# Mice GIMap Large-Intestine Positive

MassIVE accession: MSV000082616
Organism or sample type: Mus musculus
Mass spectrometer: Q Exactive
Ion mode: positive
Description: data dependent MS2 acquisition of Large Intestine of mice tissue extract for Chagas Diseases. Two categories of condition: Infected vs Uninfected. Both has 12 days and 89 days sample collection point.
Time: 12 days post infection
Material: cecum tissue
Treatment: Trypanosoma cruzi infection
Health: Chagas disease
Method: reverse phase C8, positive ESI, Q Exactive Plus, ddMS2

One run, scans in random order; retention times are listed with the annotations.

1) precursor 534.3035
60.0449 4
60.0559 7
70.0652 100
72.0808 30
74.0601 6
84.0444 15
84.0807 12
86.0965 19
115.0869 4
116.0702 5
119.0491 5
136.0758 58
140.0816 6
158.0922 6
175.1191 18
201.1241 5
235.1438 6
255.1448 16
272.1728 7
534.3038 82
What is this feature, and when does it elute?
C25H40N7O6+; most likely C25H39N7O6 as [M+H]+. No structure assigned. tR 1.6 min.
Peak formulas, by exact mass: 60.0449 C2H6NO+ | 70.0652 C4H8N+ | 72.0808 C4H10N+ | 74.0601 C3H8NO+ | 84.0444 C4H6NO+ | 84.0807 C5H10N+ | 86.0965 C5H12N+ | 115.0869 C5H11N2O+ | 116.0702 C5H10NO2+ | 119.0491 C8H7O+ | 136.0758 C8H10NO+ | 140.0816 C6H10N3O+ | 158.0922 C6H12N3O2+ | 175.1191 C6H15N4O2+ | 201.1241 C9H17N2O3+ | 235.1438 C13H19N2O2+ | 255.1448 C11H19N4O3+ | 272.1728 C11H22N5O3+ | 534.3038 C25H40N7O6+ precursor

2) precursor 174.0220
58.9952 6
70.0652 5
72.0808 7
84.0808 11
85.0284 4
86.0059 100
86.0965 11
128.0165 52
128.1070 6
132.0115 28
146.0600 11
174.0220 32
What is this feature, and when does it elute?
Best ion formula, uncertain: C6H8NO3S+. tR 1.1 min.
Peak formulas, by exact mass: 58.9952 C2H3S+ | 70.0652 C4H8N+ | 85.0284 C4H5O2+ (loss of C2H3NOS) | 86.0059 C3H4NS+ (loss of C3H4O3) | 128.0165 C5H6NOS+ (loss of CH2O2) | 132.0115 C4H6NO2S+ (loss of C2H2O) | 174.0220 C6H8NO3S+ precursor
Candidates for C6H7NO3S [M+H]+, with the chance of each: CC(=O)C1=NC(C(=O)O)CS1 (in silico) 0.14 | none of these 0.86

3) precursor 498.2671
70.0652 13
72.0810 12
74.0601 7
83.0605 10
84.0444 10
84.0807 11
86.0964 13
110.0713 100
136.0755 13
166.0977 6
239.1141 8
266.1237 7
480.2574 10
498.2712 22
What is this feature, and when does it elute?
C21H36N7O7+; most likely C21H35N7O7 as [M+H]+. No structure assigned. tR 1.1 min.
Peak formulas, by exact mass: 70.0652 C4H8N+ | 72.0810 C4H10N+ | 74.0601 C3H8NO+ | 83.0605 C4H7N2+ | 84.0444 C4H6NO+ | 84.0807 C5H10N+ | 86.0964 C5H12N+ | 110.0713 C5H8N3+ | 136.0755 C8H10NO+ | 166.0977 C8H12N3O+ | 239.1141 C10H15N4O3+ | 480.2574 C21H34N7O6+ (loss of H2O) | 498.2712 C21H36N7O7+ precursor
Candidates for C21H35N7O7 [M+H]+, with the chance of each: CC(C)CC(NC(=O)C(CCC(N)=O)NC(=O)C(NC(=O)C(N)Cc1cnc[nH]1)C(C)O)C(=O)O (in silico) 0.09 | CCC(C)C(NC(=O)C(CCC(N)=O)NC(=O)C(NC(=O)C(N)Cc1cnc[nH]1)C(C)O)C(=O)O (in silico) 0.07 | none of these 0.84

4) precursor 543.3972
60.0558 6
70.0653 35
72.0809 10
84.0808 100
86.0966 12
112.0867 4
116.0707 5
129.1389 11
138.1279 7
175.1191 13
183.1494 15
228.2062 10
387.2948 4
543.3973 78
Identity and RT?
C25H51N8O5+; most likely C25H50N8O5 as [M+H]+. No structure assigned. tR 0.8 min.
Peak formulas, by exact mass: 70.0653 C4H8N+ | 72.0809 C4H10N+ | 84.0808 C5H10N+ | 86.0966 C5H12N+ | 112.0867 C5H10N3+ | 116.0707 C5H10NO2+ | 129.1389 C7H17N2+ | 138.1279 C9H16N+ | 175.1191 C6H15N4O2+ | 183.1494 C10H19N2O+ | 228.2062 C12H26N3O+ | 543.3973 C25H51N8O5+ precursor

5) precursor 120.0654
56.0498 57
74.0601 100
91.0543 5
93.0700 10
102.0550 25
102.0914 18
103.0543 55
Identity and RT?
C4H10NO3+; most likely C4H9NO3 as [M+H]+. No structure assigned. Likely class: Carboxylic acids and derivatives. tR 3.4 min.
Peak formulas, by exact mass: 56.0498 C3H6N+ (loss of CH2O2 + H2O) | 74.0601 C3H8NO+ (loss of CH2O2) | 102.0550 C4H8NO2+ (loss of H2O)
Candidates for C4H9NO3 [M+H]+, with the chance of each: threonine, CC(O)C(N)C(=O)O 0.15 | none of these 0.85

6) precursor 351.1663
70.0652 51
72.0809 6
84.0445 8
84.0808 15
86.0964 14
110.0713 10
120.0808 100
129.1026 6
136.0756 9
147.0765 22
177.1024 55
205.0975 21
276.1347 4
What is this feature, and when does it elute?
C16H23N4O5+; most likely C16H22N4O5 as [M+H]+. No structure assigned. tR 1.9 min.
Peak formulas, by exact mass: 70.0652 C4H8N+ | 72.0809 C4H10N+ | 84.0445 C4H6NO+ | 84.0808 C5H10N+ | 86.0964 C5H12N+ | 110.0713 C5H8N3+ | 120.0808 C8H10N+ | 129.1026 C6H13N2O+ | 136.0756 C8H10NO+ | 147.0765 C5H11N2O3+ | 177.1024 C10H13N2O+ | 205.0975 C11H13N2O2+ | 276.1347 C14H18N3O3+ (loss of C2H5NO2)
Candidates for C16H22N4O5 [M+H]+, with the chance of each: Gly-Phe-Gln, NCC(=O)NC(Cc1ccccc1)C(=O)NC(CCC(N)=O)C(=O)O 0.47 | none of these 0.53

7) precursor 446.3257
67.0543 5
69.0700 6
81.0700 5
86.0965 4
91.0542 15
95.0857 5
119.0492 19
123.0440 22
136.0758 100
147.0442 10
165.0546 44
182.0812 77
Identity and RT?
The ion is C27H44NO4+. Likely class: Carboxylic acids and derivatives. tR 3.2 min.
Peak formulas, by exact mass: 67.0543 C5H7+ | 69.0700 C5H9+ | 81.0700 C6H9+ | 86.0965 C5H12N+ | 91.0542 C7H7+ | 95.0857 C7H11+ | 119.0492 C8H7O+ | 123.0440 C7H7O2+ | 136.0758 C8H10NO+ | 147.0442 C9H7O2+ | 165.0546 C9H9O3+ | 182.0812 C9H12NO3+

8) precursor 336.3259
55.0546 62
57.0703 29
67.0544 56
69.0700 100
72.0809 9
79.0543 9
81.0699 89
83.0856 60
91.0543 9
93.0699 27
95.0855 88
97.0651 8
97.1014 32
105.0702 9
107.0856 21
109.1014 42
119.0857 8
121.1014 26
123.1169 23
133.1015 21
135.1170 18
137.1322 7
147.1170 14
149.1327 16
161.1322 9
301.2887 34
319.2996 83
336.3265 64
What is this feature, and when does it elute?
The ion is C22H42NO+. tR 3.4 min.
Peak formulas, by exact mass: 55.0546 C4H7+ | 57.0703 C4H9+ | 67.0544 C5H7+ | 69.0700 C5H9+ | 72.0809 C4H10N+ | 79.0543 C6H7+ | 81.0699 C6H9+ | 83.0856 C6H11+ | 91.0543 C7H7+ | 93.0699 C7H9+ | 95.0855 C7H11+ | 97.0651 C6H9O+ | 97.1014 C7H13+ | 105.0702 C8H9+ | 107.0856 C8H11+ | 109.1014 C8H13+ | 119.0857 C9H11+ | 121.1014 C9H13+ | 123.1169 C9H15+ | 133.1015 C10H13+ | 135.1170 C10H15+ | 137.1322 C10H17+ | 147.1170 C11H15+ | 149.1327 C11H17+ | 161.1322 C12H17+ | 301.2887 C22H37+ (loss of H2O + NH3) | 319.2996 C22H39O+ (loss of NH3) | 336.3265 C22H42NO+ precursor

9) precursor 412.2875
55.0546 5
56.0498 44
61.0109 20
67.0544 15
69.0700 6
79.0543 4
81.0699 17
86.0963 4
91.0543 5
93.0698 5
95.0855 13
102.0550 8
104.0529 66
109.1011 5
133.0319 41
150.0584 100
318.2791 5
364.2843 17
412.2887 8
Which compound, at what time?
FA 18:2 amide of methionine, C23H41NO3S, [M+H]+ (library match). (N-acyl amide). tR 3.2 min.
Peak formulas, by exact mass: 55.0546 C4H7+ | 56.0498 C3H6N+ | 61.0109 C2H5S+ | 67.0544 C5H7+ | 69.0700 C5H9+ | 79.0543 C6H7+ | 81.0699 C6H9+ | 91.0543 C7H7+ | 93.0698 C7H9+ | 95.0855 C7H11+ | 102.0550 C4H8NO2+ | 104.0529 C4H10NS+ | 109.1011 C8H13+ | 133.0319 C5H9O2S+ | 150.0584 C5H12NO2S+ | 318.2791 C21H36NO+ (loss of C2H6O2S) | 364.2843 C22H38NO3+ (loss of CH4S) | 412.2887 C23H42NO3S+ precursor

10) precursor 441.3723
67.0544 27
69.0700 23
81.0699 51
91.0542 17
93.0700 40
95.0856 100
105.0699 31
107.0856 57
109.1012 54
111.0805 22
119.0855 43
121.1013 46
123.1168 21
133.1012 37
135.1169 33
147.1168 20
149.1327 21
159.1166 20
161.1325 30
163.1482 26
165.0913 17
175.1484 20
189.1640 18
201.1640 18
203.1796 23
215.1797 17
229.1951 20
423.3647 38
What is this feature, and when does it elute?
Level 4: C30H49O2+. tR 3.2 min.
Peak formulas, by exact mass: 67.0544 C5H7+ | 69.0700 C5H9+ | 81.0699 C6H9+ | 91.0542 C7H7+ | 93.0700 C7H9+ | 95.0856 C7H11+ | 105.0699 C8H9+ | 107.0856 C8H11+ | 109.1012 C8H13+ | 111.0805 C7H11O+ | 119.0855 C9H11+ | 121.1013 C9H13+ | 123.1168 C9H15+ | 133.1012 C10H13+ | 135.1169 C10H15+ | 147.1168 C11H15+ | 149.1327 C11H17+ | 159.1166 C12H15+ | 161.1325 C12H17+ | 163.1482 C12H19+ | 165.0913 C10H13O2+ | 175.1484 C13H19+ | 189.1640 C14H21+ | 201.1640 C15H21+ | 203.1796 C15H23+ | 215.1797 C16H23+ | 229.1951 C17H25+

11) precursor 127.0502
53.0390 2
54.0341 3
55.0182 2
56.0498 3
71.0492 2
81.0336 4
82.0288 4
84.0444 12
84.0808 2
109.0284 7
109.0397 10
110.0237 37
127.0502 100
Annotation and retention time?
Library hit: Thymine; C5H6N2O2; [M+H]+; Cc1cnc(O)nc1O. (Diazines). tR 0.8 min.
Peak formulas, by exact mass: 54.0341 C3H4N+ (loss of C2H3NO2) | 56.0498 C3H6N+ (loss of C2HNO2) | 82.0288 C4H4NO+ (loss of CH3NO) | 84.0444 C4H6NO+ (loss of HNCO) | 109.0397 C5H5N2O+ (loss of H2O) | 110.0237 C5H4NO2+ (loss of NH3) | 127.0502 C5H7N2O2+ precursor

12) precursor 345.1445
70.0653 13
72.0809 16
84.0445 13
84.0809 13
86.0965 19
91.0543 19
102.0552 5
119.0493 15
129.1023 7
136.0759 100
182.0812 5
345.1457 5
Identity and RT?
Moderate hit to Tyr-Tyr, NC(Cc1ccc(O)cc1)C(O)=NC(Cc1ccc(O)cc1)C(=O)O; C18H20N2O5 as [M+H]+. The formula is firmer than the structure. tR 1.8 min.
Peak formulas, by exact mass: 91.0543 C7H7+ | 119.0493 C8H7O+ | 136.0759 C8H10NO+ | 182.0812 C9H12NO3+ | 345.1457 C18H21N2O5+ precursor

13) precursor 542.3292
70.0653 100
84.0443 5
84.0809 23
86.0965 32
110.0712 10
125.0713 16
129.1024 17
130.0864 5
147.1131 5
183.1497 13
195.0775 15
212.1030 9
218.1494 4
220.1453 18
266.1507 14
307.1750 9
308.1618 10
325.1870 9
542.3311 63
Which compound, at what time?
C24H44N7O7+; most likely C24H43N7O7 as [M+H]+. No structure assigned. Likely class: Polypeptides. tR 1.6 min.
Peak formulas, by exact mass: 70.0653 C4H8N+ | 84.0443 C4H6NO+ | 84.0809 C5H10N+ | 86.0965 C5H12N+ | 110.0712 C5H8N3+ | 125.0713 C6H9N2O+ | 129.1024 C6H13N2O+ | 130.0864 C6H12NO2+ | 147.1131 C6H15N2O2+ | 183.1497 C10H19N2O+ | 195.0775 C9H11N2O3+ | 212.1030 C9H14N3O3+ | 218.1494 C9H20N3O3+ | 220.1453 C12H18N3O+ | 266.1507 C13H20N3O3+ | 307.1750 C14H27O7+ | 325.1870 C15H25N4O4+ | 542.3311 C24H44N7O7+ precursor
Candidates for C24H43N7O7 [M+H]+, with the chance of each: CC(C)CC(NC(=O)C1CCCN1C(=O)C(N)CC(N)=O)C(=O)NC(C)C(=O)NC(CCCCN)C(=O)O (in silico) 0.15 | none of these 0.85

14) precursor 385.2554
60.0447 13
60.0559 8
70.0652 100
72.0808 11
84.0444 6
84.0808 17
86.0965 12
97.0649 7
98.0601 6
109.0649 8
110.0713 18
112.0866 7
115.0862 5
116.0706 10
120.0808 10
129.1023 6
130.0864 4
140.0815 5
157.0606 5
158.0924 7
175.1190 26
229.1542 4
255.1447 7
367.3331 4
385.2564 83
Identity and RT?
C17H32N6O4, [M+H]+: CCC(C)C(N)C(=O)N1CCCC1C(=O)NC(CCCN=C(N)N)C(=O)O or an isomer (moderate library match). tR 0.9 min.
Peak formulas, by exact mass: 70.0652 C4H8N+ | 72.0808 C4H10N+ | 84.0444 C4H6NO+ | 84.0808 C5H10N+ | 86.0965 C5H12N+ | 98.0601 C5H8NO+ | 110.0713 C5H8N3+ | 112.0866 C5H10N3+ | 115.0862 C5H11N2O+ | 116.0706 C5H10NO2+ | 140.0815 C6H10N3O+ | 158.0924 C6H12N3O2+ | 175.1190 C6H15N4O2+ | 229.1542 C11H21N2O3+ | 255.1447 C11H19N4O3+ | 385.2564 C17H33N6O4+ precursor

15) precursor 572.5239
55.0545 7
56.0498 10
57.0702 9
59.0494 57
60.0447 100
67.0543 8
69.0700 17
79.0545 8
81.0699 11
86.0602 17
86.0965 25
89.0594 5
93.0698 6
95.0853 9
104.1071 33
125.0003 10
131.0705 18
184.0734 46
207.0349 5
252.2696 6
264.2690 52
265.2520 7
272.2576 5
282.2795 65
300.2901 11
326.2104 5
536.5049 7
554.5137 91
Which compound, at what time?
Ion C34H70NO5+; neutral C34H69NO5, RDBE 1; structure open. tR 3.7 min.
Peak formulas, by exact mass: 55.0545 C4H7+ | 56.0498 C3H6N+ | 57.0702 C4H9+ | 59.0494 C3H7O+ | 60.0447 C2H6NO+ | 67.0543 C5H7+ | 69.0700 C5H9+ | 79.0545 C6H7+ | 81.0699 C6H9+ | 86.0602 C4H8NO+ | 86.0965 C5H12N+ | 93.0698 C7H9+ | 95.0853 C7H11+ | 104.1071 C5H14NO+ | 131.0705 C6H11O3+ | 252.2696 C17H34N+ | 264.2690 C18H34N+ | 265.2520 C18H33O+ | 272.2576 C16H34NO2+ | 282.2795 C18H36NO+ | 300.2901 C18H38NO2+ | 536.5049 C34H66NO3+ (loss of 2 H2O) | 554.5137 C34H68NO4+ (loss of H2O)

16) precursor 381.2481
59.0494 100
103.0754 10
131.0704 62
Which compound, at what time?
C18H37O8+; most likely C18H36O8 as [M+H]+. No structure assigned. Likely class: Organooxygen compounds. tR 2.7 min.
Peak formulas, by exact mass: 59.0494 C3H7O+ | 103.0754 C5H11O2+ | 131.0704 C6H11O3+
Candidates for C18H36O8 [M+H]+, with the chance of each: CC(O)COC(C)COC(C)COC(C)COC(C)COC(C)C(=O)O (in silico) 0.18 | CC(O)COC(C)COC(C)COC(C)C(=O)OC(C)COC(C)CO 0.05 | CC(O)COC(C)COC(C)COC(C)COC(C)COCCC(=O)O 0.03 | none of these 0.74

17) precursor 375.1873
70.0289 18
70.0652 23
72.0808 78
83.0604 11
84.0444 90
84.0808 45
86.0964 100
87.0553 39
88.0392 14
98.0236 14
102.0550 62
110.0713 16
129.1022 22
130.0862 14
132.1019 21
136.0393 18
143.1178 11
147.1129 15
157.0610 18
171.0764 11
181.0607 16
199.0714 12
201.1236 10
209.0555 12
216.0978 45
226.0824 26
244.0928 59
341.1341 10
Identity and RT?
C15H27N4O7+; most likely C15H26N4O7 as [M+H]+. No structure assigned. tR 1.0 min.
Peak formulas, by exact mass: 70.0289 C3H4NO+ | 70.0652 C4H8N+ | 72.0808 C4H10N+ | 83.0604 C4H7N2+ | 84.0444 C4H6NO+ | 84.0808 C5H10N+ | 86.0964 C5H12N+ | 87.0553 C3H7N2O+ | 88.0392 C3H6NO2+ | 98.0236 C4H4NO2+ | 102.0550 C4H8NO2+ | 110.0713 C5H8N3+ | 129.1022 C6H13N2O+ | 130.0862 C6H12NO2+ | 132.1019 C6H14NO2+ | 136.0393 C7H6NO2+ | 143.1178 C7H15N2O+ | 147.1129 C6H15N2O2+ | 157.0610 C6H9N2O3+ | 171.0764 C7H11N2O3+ | 181.0607 C8H9N2O3+ | 199.0714 C8H11N2O4+ | 201.1236 C9H17N2O3+ | 216.0978 C8H14N3O4+ | 226.0824 C9H12N3O4+ | 244.0928 C9H14N3O5+
Candidates for C15H26N4O7 [M+H]+, with the chance of each: Gln-Asp-Ile, CCC(C)C(NC(=O)C(CC(=O)O)NC(=O)C(N)CCC(N)=O)C(=O)O 0.07 | Asn-Glu-Ile, CCC(C)C(NC(=O)C(CCC(=O)O)NC(=O)C(N)CC(N)=O)C(=O)O 0.03 | none of these 0.90

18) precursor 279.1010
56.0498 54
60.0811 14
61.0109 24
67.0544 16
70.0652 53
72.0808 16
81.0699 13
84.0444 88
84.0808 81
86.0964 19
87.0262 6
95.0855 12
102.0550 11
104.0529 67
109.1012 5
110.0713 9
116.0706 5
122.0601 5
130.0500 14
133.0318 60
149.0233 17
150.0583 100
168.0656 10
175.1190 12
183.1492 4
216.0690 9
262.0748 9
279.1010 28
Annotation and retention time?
Tentative: gamma-Glutamylmethionine (C10H18N2O5S, [M+H]+), CSCCC(N=C(O)CCC(N)C(=O)O)C(=O)O, or a close isomer. Belongs to Organic acids and derivatives / Carboxylic acids and derivatives. tR 0.7 min.
Peak formulas, by exact mass: 56.0498 C3H6N+ | 61.0109 C2H5S+ | 84.0444 C4H6NO+ | 87.0262 C4H7S+ | 102.0550 C4H8NO2+ | 104.0529 C4H10NS+ | 122.0601 C7H8NO+ | 130.0500 C5H8NO3+ | 133.0318 C5H9O2S+ | 150.0583 C5H12NO2S+ | 168.0656 C8H10NO3+ | 216.0690 C9H14NO3S+ (loss of CH5NO2) | 262.0748 C10H16NO5S+ (loss of NH3) | 279.1010 C10H19N2O5S+ precursor

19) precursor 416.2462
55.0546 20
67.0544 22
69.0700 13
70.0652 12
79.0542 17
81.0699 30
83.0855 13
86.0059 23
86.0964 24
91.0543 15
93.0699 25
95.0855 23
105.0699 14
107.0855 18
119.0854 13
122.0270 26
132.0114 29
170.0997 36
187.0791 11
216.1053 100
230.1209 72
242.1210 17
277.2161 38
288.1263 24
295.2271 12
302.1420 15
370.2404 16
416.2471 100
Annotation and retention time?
C21H38NO5S+; most likely C21H37NO5S as [M+H]+. No structure assigned. tR 2.7 min.
Peak formulas, by exact mass: 55.0546 C4H7+ | 67.0544 C5H7+ | 69.0700 C5H9+ | 70.0652 C4H8N+ | 79.0542 C6H7+ | 81.0699 C6H9+ | 83.0855 C6H11+ | 86.0059 C3H4NS+ | 86.0964 C5H12N+ | 91.0543 C7H7+ | 93.0699 C7H9+ | 95.0855 C7H11+ | 105.0699 C8H9+ | 107.0855 C8H11+ | 119.0854 C9H11+ | 122.0270 C3H8NO2S+ | 132.0114 C4H6NO2S+ | 170.0997 C9H16NS+ | 187.0791 C9H15O2S+ | 216.1053 C10H18NO2S+ | 230.1209 C11H20NO2S+ | 242.1210 C12H20NO2S+ | 277.2161 C18H29O2+ | 288.1263 C13H22NO4S+ | 295.2271 C18H31O3+ | 302.1420 C14H24NO4S+ | 370.2404 C20H36NO3S+ (loss of CH2O2) | 416.2471 C21H38NO5S+ precursor

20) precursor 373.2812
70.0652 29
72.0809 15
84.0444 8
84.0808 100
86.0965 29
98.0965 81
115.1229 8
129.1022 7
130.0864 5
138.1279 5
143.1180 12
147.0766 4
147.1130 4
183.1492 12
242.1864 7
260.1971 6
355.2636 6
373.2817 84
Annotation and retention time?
C18H37N4O4+; most likely C18H36N4O4 as [M+H]+. No structure assigned. tR 1.9 min.
Peak formulas, by exact mass: 70.0652 C4H8N+ | 72.0809 C4H10N+ | 84.0444 C4H6NO+ | 84.0808 C5H10N+ | 86.0965 C5H12N+ | 98.0965 C6H12N+ | 115.1229 C6H15N2+ | 129.1022 C6H13N2O+ | 130.0864 C6H12NO2+ | 138.1279 C9H16N+ | 143.1180 C7H15N2O+ | 147.0766 C5H11N2O3+ | 147.1130 C6H15N2O2+ | 183.1492 C10H19N2O+ | 242.1864 C12H24N3O2+ | 260.1971 C12H26N3O3+ | 373.2817 C18H37N4O4+ precursor
